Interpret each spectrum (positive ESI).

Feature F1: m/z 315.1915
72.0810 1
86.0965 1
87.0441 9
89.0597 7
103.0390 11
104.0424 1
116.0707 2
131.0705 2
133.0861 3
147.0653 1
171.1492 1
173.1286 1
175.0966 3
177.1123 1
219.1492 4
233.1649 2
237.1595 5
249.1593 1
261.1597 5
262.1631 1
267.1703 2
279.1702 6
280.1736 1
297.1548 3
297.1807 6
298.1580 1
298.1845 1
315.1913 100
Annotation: Likely formula C15H26N2O5 ([M+H]+, ion C15H27N2O5+). Eluted at 119 s.
Peak assignments: 315.1913: C15H27N2O5+ (precursor); 297.1807: C15H25N2O4+ (H2O lost); 279.1702: C15H23N2O3+ (2 H2O lost); 267.1703: C14H23N2O3+ (CH4O2 lost); 261.1597: C15H21N2O2+ (3 H2O lost); 249.1593: C14H21N2O2+ (CH6O3 lost); 237.1595: C13H21N2O2+ (C2H6O3 lost); 233.1649: C14H21N2O+ (CH6O4 lost); 219.1492: C13H19N2O+ (C2H8O4 lost); 177.1123: C8H17O4+ (C7H10N2O lost); 175.0966: C8H15O4+ (C7H12N2O lost); 173.1286: C8H17N2O2+ (C7H10O3 lost); 171.1492: C9H19N2O+ (C6H8O4 lost); 147.0653: C6H11O4+ (C9H16N2O lost); 133.0861: C6H13O3+ (C9H14N2O2 lost); 131.0705: C6H11O3+ (C9H16N2O2 lost); 116.0707: C5H10NO2+ (C10H17NO3 lost); 103.0390: C4H7O3+; 89.0597: C4H9O2+; 87.0441: C4H7O2+; 86.0965: C5H12N+; 72.0810: C4H10N+

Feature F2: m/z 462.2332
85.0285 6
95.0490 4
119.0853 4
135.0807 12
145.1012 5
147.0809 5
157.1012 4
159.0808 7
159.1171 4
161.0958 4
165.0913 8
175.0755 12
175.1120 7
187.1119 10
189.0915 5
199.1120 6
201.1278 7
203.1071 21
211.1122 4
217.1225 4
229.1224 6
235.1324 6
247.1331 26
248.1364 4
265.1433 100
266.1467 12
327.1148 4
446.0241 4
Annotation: Likely formula C21H32O10 ([M+NH4]+, ion C21H36NO10+). Eluted at 111 s.
Structure candidates for C21H32O10 [M+NH4]+, most likely first: dihydrophaseic acid 4-O-glucoside, CC(C=CC1(O)C2(C)COC1(C)CC(OC1OC(CO)C(O)C(O)C1O)C2)=CC(=O)O, p=27%; CC1C2(OC3OC(CO)C(O)C(O)C3O)CC34CC(=O)OC3(CC(O)C4C)C1(C)CO2, p=5%; not listed, p=68%
Peak assignments: 265.1433: C15H21O4+ (C6H15NO6 lost); 247.1331: C15H19O3+; 235.1324: C14H19O3+; 229.1224: C15H17O2+; 211.1122: C15H15O+; 203.1071: C13H15O2+; 201.1278: C14H17O+; 199.1120: C14H15O+; 189.0915: C12H13O2+; 187.1119: C13H15O+; 175.1120: C12H15O+; 175.0755: C11H11O2+; 165.0913: C10H13O2+; 159.1171: C12H15+; 159.0808: C11H11O+; 147.0809: C10H11O+; 145.1012: C11H13+; 135.0807: C9H11O+; 95.0490: C6H7O+; 85.0285: C4H5O2+

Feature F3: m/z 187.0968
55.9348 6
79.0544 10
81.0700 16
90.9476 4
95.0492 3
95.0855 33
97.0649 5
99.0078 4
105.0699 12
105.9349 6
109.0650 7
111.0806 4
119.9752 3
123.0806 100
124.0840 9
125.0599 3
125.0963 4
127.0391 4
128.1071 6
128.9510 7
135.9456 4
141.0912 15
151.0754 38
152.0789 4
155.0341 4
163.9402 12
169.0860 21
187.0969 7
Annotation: The ion is C9H15O4+. Eluted at 102 s.
Peak assignments: 187.0969: C9H15O4+ (precursor); 169.0860: C9H13O3+ (H2O lost); 151.0754: C9H11O2+ (2 H2O lost); 141.0912: C8H13O2+ (CH2O2 lost); 127.0391: C6H7O3+ (C3H8O lost); 125.0963: C8H13O+ (CH2O3 lost); 123.0806: C8H11O+ (CH2O2 + H2O lost); 111.0806: C7H11O+ (C2H4O3 lost); 109.0650: C7H9O+ (C2H6O3 lost); 105.0699: C8H9+ (CH6O4 lost); 99.0078: C4H3O3+ (C5H12O lost); 97.0649: C6H9O+ (C3H6O3 lost); 95.0855: C7H11+ (C2H4O4 lost); 81.0700: C6H9+ (C3H6O4 lost); 79.0544: C6H7+ (C3H8O4 lost)

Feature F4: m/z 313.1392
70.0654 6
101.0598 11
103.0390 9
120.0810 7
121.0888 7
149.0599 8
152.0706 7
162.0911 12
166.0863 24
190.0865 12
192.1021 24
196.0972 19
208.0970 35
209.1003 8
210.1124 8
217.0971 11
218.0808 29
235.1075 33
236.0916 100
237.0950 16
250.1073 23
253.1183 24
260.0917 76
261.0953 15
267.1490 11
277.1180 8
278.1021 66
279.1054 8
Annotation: Likely formula C14H20N2O6 ([M+H]+, ion C14H21N2O6+). Eluted at 115 s.
Peak assignments: 278.1021: C14H16NO5+ (H2O + NH3 lost); 277.1180: C14H17N2O4+ (2 H2O lost); 260.0917: C14H14NO4+ (2 H2O + NH3 lost); 253.1183: C12H17N2O4+ (C2H4O2 lost); 250.1073: C13H16NO4+ (CH5NO2 lost); 236.0916: C12H14NO4+ (C2H7NO2 lost); 235.1075: C12H15N2O3+ (C2H6O3 lost); 218.0808: C12H12NO3+ (C2H9NO3 lost); 217.0971: C12H13N2O2+ (C2H8O4 lost); 210.1124: C11H16NO3+ (C3H5NO3 lost); 208.0970: C11H14NO3+ (C3H7NO3 lost); 196.0972: C10H14NO3+ (C4H7NO3 lost); 192.1021: C11H14NO2+ (C3H7NO4 lost); 190.0865: C11H12NO2+ (C3H9NO4 lost); 166.0863: C9H12NO2+ (C5H9NO4 lost); 162.0911: C10H12NO+ (C4H9NO5 lost); 152.0706: C8H10NO2+ (C6H11NO4 lost); 149.0599: C9H9O2+ (C5H12N2O4 lost); 120.0810: C8H10N+ (C6H11NO6 lost); 103.0390: C4H7O3+; 101.0598: C5H9O2+; 70.0654: C4H8N+

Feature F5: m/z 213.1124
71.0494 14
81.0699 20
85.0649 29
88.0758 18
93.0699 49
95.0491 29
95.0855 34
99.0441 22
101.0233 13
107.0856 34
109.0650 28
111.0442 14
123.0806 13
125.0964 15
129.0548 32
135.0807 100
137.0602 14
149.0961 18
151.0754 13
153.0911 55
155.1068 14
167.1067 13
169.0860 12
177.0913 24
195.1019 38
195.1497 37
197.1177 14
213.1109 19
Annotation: The ion is C11H17O4+. Eluted at 120 s.
Peak assignments: 213.1109: C11H17O4+ (precursor); 195.1019: C11H15O3+ (H2O lost); 177.0913: C11H13O2+ (2 H2O lost); 169.0860: C9H13O3+ (C2H4O lost); 167.1067: C10H15O2+ (CH2O2 lost); 155.1068: C9H15O2+ (C2H2O2 lost); 153.0911: C9H13O2+ (C2H4O2 lost); 151.0754: C9H11O2+ (C2H6O2 lost); 149.0961: C10H13O+ (CH2O2 + H2O lost); 137.0602: C8H9O2+ (C3H8O2 lost); 135.0807: C9H11O+ (C2H6O3 lost); 129.0548: C6H9O3+ (C5H8O lost); 125.0964: C8H13O+ (C3H4O3 lost); 123.0806: C8H11O+ (C3H6O3 lost); 111.0442: C6H7O2+ (C5H10O2 lost); 109.0650: C7H9O+ (C4H8O3 lost); 107.0856: C8H11+ (C3H6O4 lost); 101.0233: C4H5O3+ (C7H12O lost); 99.0441: C5H7O2+ (C6H10O2 lost); 95.0855: C7H11+ (C4H6O4 lost); 95.0491: C6H7O+ (C5H10O3 lost); 93.0699: C7H9+ (C4H8O4 lost); 85.0649: C5H9O+ (C6H8O3 lost); 81.0699: C6H9+ (C5H8O4 lost); 71.0494: C4H7O+ (C7H10O3 lost)

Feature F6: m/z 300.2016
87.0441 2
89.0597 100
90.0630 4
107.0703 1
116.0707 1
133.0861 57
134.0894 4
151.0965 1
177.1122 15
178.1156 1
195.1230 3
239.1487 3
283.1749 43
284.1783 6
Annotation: C12H26O7, seen as [M+NH4]+; assigned to Hexaethylene glycol, OCCOCCOCCOCCOCCOCCO. Eluted at 114 s.
Structure candidates for C12H26O7 [M+NH4]+, most likely first: Hexaethylene glycol, OCCOCCOCCOCCOCCOCCO, p=94%; not listed, p=6%
Peak assignments: 283.1749: C12H27O7+ (NH3 lost); 133.0861: C6H13O3+ (*CCOCCOCCO); 89.0597: C4H9O2+ (*CCOCCO)

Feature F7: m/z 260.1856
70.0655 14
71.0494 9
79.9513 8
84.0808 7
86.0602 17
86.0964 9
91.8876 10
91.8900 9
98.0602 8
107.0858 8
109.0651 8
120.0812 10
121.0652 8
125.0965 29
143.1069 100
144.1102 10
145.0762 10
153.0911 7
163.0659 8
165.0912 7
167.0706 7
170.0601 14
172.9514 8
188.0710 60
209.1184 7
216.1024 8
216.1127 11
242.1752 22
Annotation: The ion is C13H26NO4+. Eluted at 110 s.
Peak assignments: 242.1752: C13H24NO3+ (H2O lost); 165.0912: C10H13O2+ (C3H13NO2 lost); 143.1069: C8H15O2+ (C5H11NO2 lost); 125.0965: C8H13O+ (C5H13NO3 lost); 121.0652: C8H9O+ (C5H17NO3 lost); 120.0812: C8H10N+ (C5H16O4 lost); 109.0651: C7H9O+ (C6H17NO3 lost); 107.0858: C8H11+ (C5H15NO4 lost); 98.0602: C5H8NO+ (C8H18O3 lost); 86.0964: C5H12N+ (C8H14O4 lost); 86.0602: C4H8NO+ (C9H18O3 lost); 84.0808: C5H10N+ (C8H16O4 lost); 71.0494: C4H7O+ (C9H19NO3 lost); 70.0655: C4H8N+ (C9H18O4 lost)

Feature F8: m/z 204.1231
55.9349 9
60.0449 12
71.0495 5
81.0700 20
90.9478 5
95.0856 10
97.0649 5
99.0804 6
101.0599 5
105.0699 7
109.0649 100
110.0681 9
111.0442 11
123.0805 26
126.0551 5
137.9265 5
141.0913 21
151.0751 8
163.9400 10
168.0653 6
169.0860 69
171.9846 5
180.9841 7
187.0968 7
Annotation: The ion is C9H18NO4+. Eluted at 97 s.
Peak assignments: 187.0968: C9H15O4+ (NH3 lost); 169.0860: C9H13O3+ (H2O + NH3 lost); 151.0751: C9H11O2+ (2 H2O + NH3 lost); 141.0913: C8H13O2+ (CH5NO2 lost); 123.0805: C8H11O+ (CH7NO3 lost); 111.0442: C6H7O2+ (C3H11NO2 lost); 109.0649: C7H9O+ (C2H9NO3 lost); 105.0699: C8H9+ (CH9NO4 lost); 101.0599: C5H9O2+ (C4H9NO2 lost); 99.0804: C6H11O+ (C3H7NO3 lost); 97.0649: C6H9O+ (C3H9NO3 lost); 95.0856: C7H11+ (C2H7NO4 lost); 81.0700: C6H9+ (C3H9NO4 lost); 71.0495: C4H7O+ (C5H11NO3 lost)

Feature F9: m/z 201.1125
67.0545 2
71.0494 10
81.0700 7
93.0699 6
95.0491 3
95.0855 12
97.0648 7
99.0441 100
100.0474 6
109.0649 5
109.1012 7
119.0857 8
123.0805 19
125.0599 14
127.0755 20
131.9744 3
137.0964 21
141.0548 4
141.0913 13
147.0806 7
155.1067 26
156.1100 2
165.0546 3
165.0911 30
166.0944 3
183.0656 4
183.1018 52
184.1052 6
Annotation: Likely formula C10H16O4 ([M+H]+, ion C10H17O4+). Eluted at 104 s.
Structure candidates for C10H16O4 [M+H]+, most likely first: 6,9-dioxo-decanoic acid, CC(=O)CCC(=O)CCCCC(=O)O, p=31%; not listed, p=69%
Peak assignments: 183.1018: C10H15O3+ (H2O lost); 165.0911: C10H13O2+ (2 H2O lost); 155.1067: C9H15O2+ (CH2O2 lost); 147.0806: C10H11O+ (3 H2O lost); 141.0913: C8H13O2+ (C2H4O2 lost); 137.0964: C9H13O+ (CH2O2 + H2O lost); 127.0755: C7H11O2+ (C3H6O2 lost); 125.0599: C7H9O2+ (C3H8O2 lost); 123.0805: C8H11O+ (C2H6O3 lost); 119.0857: C9H11+ (CH6O4 lost); 109.1012: C8H13+ (C2H4O4 lost); 109.0649: C7H9O+ (C3H8O3 lost); 99.0441: C5H7O2+ (C5H10O2 lost); 97.0648: C6H9O+ (C4H8O3 lost); 95.0855: C7H11+ (C3H6O4 lost); 93.0699: C7H9+ (C3H8O4 lost); 81.0700: C6H9+ (C4H8O4 lost); 71.0494: C4H7O+ (C6H10O3 lost)

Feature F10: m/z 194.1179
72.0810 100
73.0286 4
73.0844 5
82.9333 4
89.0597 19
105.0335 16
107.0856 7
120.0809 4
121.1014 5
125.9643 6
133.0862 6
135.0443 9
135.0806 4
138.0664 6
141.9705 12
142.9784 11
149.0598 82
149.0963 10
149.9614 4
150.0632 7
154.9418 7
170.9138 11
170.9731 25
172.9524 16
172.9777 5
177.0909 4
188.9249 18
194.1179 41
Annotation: Likely formula C11H15NO2 ([M+H]+, ion C11H16NO2+). Eluted at 94 s.
Structure candidates for C11H15NO2 [M+H]+, most likely first: 2-(Dimethylamino)ethyl benzoate, CN(C)CCOC(=O)c1ccccc1, p=40%; not listed, p=60%
Peak assignments: 194.1179: C11H16NO2+ (precursor); 149.0963: C10H13O+ (CH3NO lost); 149.0598: C9H9O2+ (C2H7N lost); 135.0443: C8H7O2+ (C3H9N lost); 121.1014: C9H13+ (C2H3NO2 lost); 120.0809: C8H10N+ (C3H6O2 lost); 107.0856: C8H11+ (C3H5NO2 lost); 105.0335: C7H5O+ (C4H11NO lost); 73.0286: C3H5O2+ (C8H11N lost); 72.0810: C4H10N+ (C7H6O2 lost)

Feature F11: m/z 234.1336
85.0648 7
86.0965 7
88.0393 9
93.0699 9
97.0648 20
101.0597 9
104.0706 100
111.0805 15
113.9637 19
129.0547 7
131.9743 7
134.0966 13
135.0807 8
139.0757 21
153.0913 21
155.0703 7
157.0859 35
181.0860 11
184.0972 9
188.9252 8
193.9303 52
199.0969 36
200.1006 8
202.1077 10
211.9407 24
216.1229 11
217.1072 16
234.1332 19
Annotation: The ion is C10H20NO5+. Eluted at 117 s.
Peak assignments: 234.1332: C10H20NO5+ (precursor); 217.1072: C10H17O5+ (NH3 lost); 216.1229: C10H18NO4+ (H2O lost); 202.1077: C9H16NO4+ (CH4O lost); 199.0969: C10H15O4+ (H2O + NH3 lost); 184.0972: C9H14NO3+ (CH6O2 lost); 181.0860: C10H13O3+ (2 H2O + NH3 lost); 157.0859: C8H13O3+ (C2H7NO2 lost); 155.0703: C8H11O3+ (C2H9NO2 lost); 153.0913: C9H13O2+ (CH7NO3 lost); 139.0757: C8H11O2+ (C2H9NO3 lost); 135.0807: C9H11O+ (CH9NO4 lost); 129.0547: C6H9O3+ (C4H11NO2 lost); 111.0805: C7H11O+ (C3H9NO4 lost); 101.0597: C5H9O2+ (C5H11NO3 lost); 97.0648: C6H9O+ (C4H11NO4 lost); 93.0699: C7H9+ (C3H11NO5 lost); 85.0648: C5H9O+ (C5H11NO4 lost)

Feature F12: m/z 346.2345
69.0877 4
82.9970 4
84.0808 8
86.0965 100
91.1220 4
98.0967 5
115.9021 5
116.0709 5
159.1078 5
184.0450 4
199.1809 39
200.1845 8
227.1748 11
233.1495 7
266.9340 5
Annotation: Likely formula C16H31N3O5 ([M+H]+, ion C16H32N3O5+). Eluted at 101 s.
Peak assignments: 233.1495: C10H21N2O4+ (C6H11NO lost); 227.1748: C12H23N2O2+ (C4H9NO3 lost); 199.1809: C11H23N2O+ (C5H9NO4 lost); 116.0709: C5H10NO2+; 98.0967: C6H12N+; 86.0965: C5H12N+; 84.0808: C5H10N+; 82.9970: H3O5+

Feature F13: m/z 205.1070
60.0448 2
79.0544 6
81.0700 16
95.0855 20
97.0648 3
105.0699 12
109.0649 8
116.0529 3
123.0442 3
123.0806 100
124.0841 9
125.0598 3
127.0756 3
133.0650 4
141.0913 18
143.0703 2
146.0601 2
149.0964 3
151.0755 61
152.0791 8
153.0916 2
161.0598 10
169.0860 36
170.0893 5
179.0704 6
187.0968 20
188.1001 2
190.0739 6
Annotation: Likely formula C9H16O5 ([M+H]+, ion C9H17O5+). Eluted at 103 s.
Peak assignments: 187.0968: C9H15O4+ (H2O lost); 169.0860: C9H13O3+ (2 H2O lost); 151.0755: C9H11O2+ (3 H2O lost); 141.0913: C8H13O2+ (CH2O2 + H2O lost); 123.0806: C8H11O+ (CH6O4 lost); 109.0649: C7H9O+ (C2H8O4 lost); 105.0699: C8H9+ (CH8O5 lost); 95.0855: C7H11+ (C2H6O5 lost); 81.0700: C6H9+ (C3H8O5 lost); 79.0544: C6H7+ (C3H10O5 lost)

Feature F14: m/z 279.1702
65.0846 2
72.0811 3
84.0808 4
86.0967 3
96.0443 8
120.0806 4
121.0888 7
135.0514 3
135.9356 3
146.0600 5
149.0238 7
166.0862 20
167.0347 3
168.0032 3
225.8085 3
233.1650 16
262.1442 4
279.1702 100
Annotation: The ion is C15H23N2O3+. Likely class: Carboxylic acids and derivatives. Eluted at 94 s.
Structure candidates for C15H22N2O3 [M+H]+, most likely first: H-Leu-Phe-OH, CC(C)CC(N)C(=O)NC(Cc1ccccc1)C(=O)O, p=20%; H-Ile-Phe, CCC(C)C(N)C(=O)NC(Cc1ccccc1)C(=O)O, p=7%; H-Phe-Leu-OH, CC(C)CC(NC(=O)C(N)Cc1ccccc1)C(=O)O, p=3%; not listed, p=70%
Peak assignments: 279.1702: C15H23N2O3+ (precursor); 262.1442: C15H20NO3+ (NH3 lost); 233.1650: C14H21N2O+ (CH2O2 lost); 166.0862: C9H12NO2+ (C6H11NO lost); 149.0238: C8H5O3+ (C7H18N2 lost); 146.0600: C9H8NO+ (C6H15NO2 lost); 121.0888: C8H11N+•; 120.0806: C8H10N+ (C7H13NO3 lost); 96.0443: C5H6NO+ (C10H17NO2 lost); 86.0967: C5H12N+ (C10H11NO3 lost); 84.0808: C5H10N+ (C10H13NO3 lost); 72.0811: C4H10N+

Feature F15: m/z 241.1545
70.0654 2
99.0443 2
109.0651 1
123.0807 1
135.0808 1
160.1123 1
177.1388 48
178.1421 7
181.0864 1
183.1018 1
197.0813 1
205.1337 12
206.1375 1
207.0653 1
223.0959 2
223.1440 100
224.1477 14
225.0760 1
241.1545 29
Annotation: The ion is C12H21N2O3+. Eluted at 118 s.
Peak assignments: 241.1545: C12H21N2O3+ (precursor); 223.1440: C12H19N2O2+ (H2O lost); 205.1337: C12H17N2O+ (2 H2O lost); 177.1388: C11H17N2+ (CH2O2 + H2O lost)

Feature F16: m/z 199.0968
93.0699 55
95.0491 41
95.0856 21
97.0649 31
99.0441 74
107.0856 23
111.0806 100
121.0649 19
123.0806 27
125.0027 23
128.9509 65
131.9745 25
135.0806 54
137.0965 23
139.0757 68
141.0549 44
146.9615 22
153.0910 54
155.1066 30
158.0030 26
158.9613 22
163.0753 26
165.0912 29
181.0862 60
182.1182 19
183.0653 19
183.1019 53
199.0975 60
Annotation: Tentative composition C10H15O4+. Eluted at 120 s.
Peak assignments: 199.0975: C10H15O4+ (precursor); 183.0653: C9H11O4+ (CH4 lost); 181.0862: C10H13O3+ (H2O lost); 163.0753: C10H11O2+ (2 H2O lost); 155.1066: C9H15O2+ (CO2 lost); 153.0910: C9H13O2+ (CH2O2 lost); 141.0549: C7H9O3+ (C3H6O lost); 139.0757: C8H11O2+ (C2H4O2 lost); 137.0965: C9H13O+ (CH2O3 lost); 135.0806: C9H11O+ (CH2O2 + H2O lost); 123.0806: C8H11O+ (C2H4O3 lost); 121.0649: C8H9O+ (C2H6O3 lost); 111.0806: C7H11O+ (C3H4O3 lost); 107.0856: C8H11+ (C2H4O4 lost); 99.0441: C5H7O2+ (C5H8O2 lost); 97.0649: C6H9O+ (C4H6O3 lost); 95.0856: C7H11+ (C3H4O4 lost); 95.0491: C6H7O+ (C4H8O3 lost); 93.0699: C7H9+ (C3H6O4 lost)

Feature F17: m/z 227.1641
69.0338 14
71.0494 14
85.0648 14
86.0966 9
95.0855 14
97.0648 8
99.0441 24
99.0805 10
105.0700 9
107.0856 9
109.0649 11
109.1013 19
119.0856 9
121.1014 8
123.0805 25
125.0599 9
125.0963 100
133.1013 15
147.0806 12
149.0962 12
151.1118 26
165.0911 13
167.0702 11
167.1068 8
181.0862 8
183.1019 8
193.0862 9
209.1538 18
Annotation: The ion is C13H23O3+. Eluted at 116 s.
Peak assignments: 209.1538: C13H21O2+ (H2O lost); 183.1019: C10H15O3+ (C3H8 lost); 167.1068: C10H15O2+ (C3H8O lost); 165.0911: C10H13O2+ (C3H10O lost); 151.1118: C10H15O+ (C3H8O2 lost); 149.0962: C10H13O+ (C3H10O2 lost); 147.0806: C10H11O+ (C3H12O2 lost); 133.1013: C10H13+ (C3H10O3 lost); 125.0963: C8H13O+ (C5H10O2 lost); 125.0599: C7H9O2+ (C6H14O lost); 123.0805: C8H11O+ (C5H12O2 lost); 121.1014: C9H13+ (C4H10O3 lost); 119.0856: C9H11+ (C4H12O3 lost); 109.1013: C8H13+ (C5H10O3 lost); 109.0649: C7H9O+ (C6H14O2 lost); 107.0856: C8H11+ (C5H12O3 lost); 105.0700: C8H9+ (C5H14O3 lost); 99.0805: C6H11O+ (C7H12O2 lost); 99.0441: C5H7O2+ (C8H16O lost); 97.0648: C6H9O+ (C7H14O2 lost); 95.0855: C7H11+ (C6H12O3 lost); 85.0648: C5H9O+ (C8H14O2 lost); 71.0494: C4H7O+ (C9H16O2 lost); 69.0338: C4H5O+ (C9H18O2 lost)

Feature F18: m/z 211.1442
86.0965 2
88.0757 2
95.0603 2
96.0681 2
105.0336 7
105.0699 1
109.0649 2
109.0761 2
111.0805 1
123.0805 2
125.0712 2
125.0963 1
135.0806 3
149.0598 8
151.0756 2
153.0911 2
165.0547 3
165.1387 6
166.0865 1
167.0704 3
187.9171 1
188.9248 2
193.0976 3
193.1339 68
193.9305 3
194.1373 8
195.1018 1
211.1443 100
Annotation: The ion is C11H19N2O2+. Eluted at 116 s.
Peak assignments: 211.1443: C11H19N2O2+ (precursor); 193.1339: C11H17N2O+ (H2O lost); 165.1387: C10H17N2+ (CH2O2 lost); 105.0336: C7H5O+ (C4H14N2O lost)

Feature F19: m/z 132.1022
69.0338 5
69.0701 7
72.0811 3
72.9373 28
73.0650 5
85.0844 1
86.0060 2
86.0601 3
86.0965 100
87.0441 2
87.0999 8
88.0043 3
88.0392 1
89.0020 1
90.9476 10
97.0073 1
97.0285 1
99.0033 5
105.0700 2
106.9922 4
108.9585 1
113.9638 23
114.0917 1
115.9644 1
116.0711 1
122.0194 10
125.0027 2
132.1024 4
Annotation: Likely formula C6H13NO2 ([M+H]+, ion C6H14NO2+). Eluted at 105 s.
Structure candidates for C6H13NO2 [M+H]+, most likely first: Leucine, CC(C)CC(N)C(=O)O, p=23%; Isoleucine, CCC(C)C(N)C(=O)O, p=12%; Norleucine, CCCCC(N)C(=O)O, p=5%; not listed, p=60%
Peak assignments: 132.1024: C6H14NO2+ (precursor); 86.0965: C5H12N+ (CH2O2 lost); 73.0650: C4H9O+ (C2H5NO lost); 69.0701: C5H9+ (CH5NO2 lost); 69.0338: C4H5O+ (C2H9NO lost)

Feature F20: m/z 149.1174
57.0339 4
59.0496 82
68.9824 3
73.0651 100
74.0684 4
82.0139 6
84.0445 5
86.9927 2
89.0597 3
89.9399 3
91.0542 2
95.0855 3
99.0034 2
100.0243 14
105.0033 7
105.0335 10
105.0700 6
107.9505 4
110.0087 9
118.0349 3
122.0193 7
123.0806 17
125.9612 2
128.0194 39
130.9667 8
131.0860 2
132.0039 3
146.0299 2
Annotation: Likely formula C7H16O3 ([M+H]+, ion C7H17O3+). Likely class: Organooxygen compounds. Eluted at 105 s.
Peak assignments: 73.0651: C4H9O+ (C3H8O2 lost); 59.0496: C3H7O+ (C4H10O2 lost); 57.0339: C3H5O+ (C4H12O2 lost)

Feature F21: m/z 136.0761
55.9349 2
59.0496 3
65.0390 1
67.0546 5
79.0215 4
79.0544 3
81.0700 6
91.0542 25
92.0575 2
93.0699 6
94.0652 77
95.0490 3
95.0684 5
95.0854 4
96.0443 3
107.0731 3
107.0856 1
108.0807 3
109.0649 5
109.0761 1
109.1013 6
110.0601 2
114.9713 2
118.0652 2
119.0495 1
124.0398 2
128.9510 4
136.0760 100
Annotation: The ion is C8H10NO+. Eluted at 109 s.
Peak assignments: 136.0760: C8H10NO+ (precursor); 109.0649: C7H9O+ (HCN lost); 94.0652: C6H8N+ (C2H2O lost); 93.0699: C7H9+ (HNCO lost); 91.0542: C7H7+ (CH3NO lost); 81.0700: C6H9+ (C2HNO lost); 67.0546: C5H7+ (C3H3NO lost); 59.0496: C3H7O+ (C5H3N lost)

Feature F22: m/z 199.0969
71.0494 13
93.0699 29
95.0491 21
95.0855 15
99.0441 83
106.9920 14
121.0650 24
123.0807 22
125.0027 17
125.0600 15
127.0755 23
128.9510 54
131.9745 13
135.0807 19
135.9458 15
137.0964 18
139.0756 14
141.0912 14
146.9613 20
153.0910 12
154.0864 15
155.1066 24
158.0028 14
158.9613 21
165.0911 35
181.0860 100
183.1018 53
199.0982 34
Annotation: Likely formula C10H14O4 ([M+H]+, ion C10H15O4+). Eluted at 94 s.
Peak assignments: 199.0982: C10H15O4+ (precursor); 181.0860: C10H13O3+ (H2O lost); 155.1066: C9H15O2+ (CO2 lost); 153.0910: C9H13O2+ (CH2O2 lost); 141.0912: C8H13O2+ (C2H2O2 lost); 139.0756: C8H11O2+ (C2H4O2 lost); 137.0964: C9H13O+ (CH2O3 lost); 135.0807: C9H11O+ (CH2O2 + H2O lost); 127.0755: C7H11O2+ (C3H4O2 lost); 125.0600: C7H9O2+ (C3H6O2 lost); 123.0807: C8H11O+ (C2H4O3 lost); 121.0650: C8H9O+ (C2H6O3 lost); 99.0441: C5H7O2+ (C5H8O2 lost); 95.0855: C7H11+ (C3H4O4 lost); 95.0491: C6H7O+ (C4H8O3 lost); 93.0699: C7H9+ (C3H6O4 lost); 71.0494: C4H7O+ (C6H8O3 lost)

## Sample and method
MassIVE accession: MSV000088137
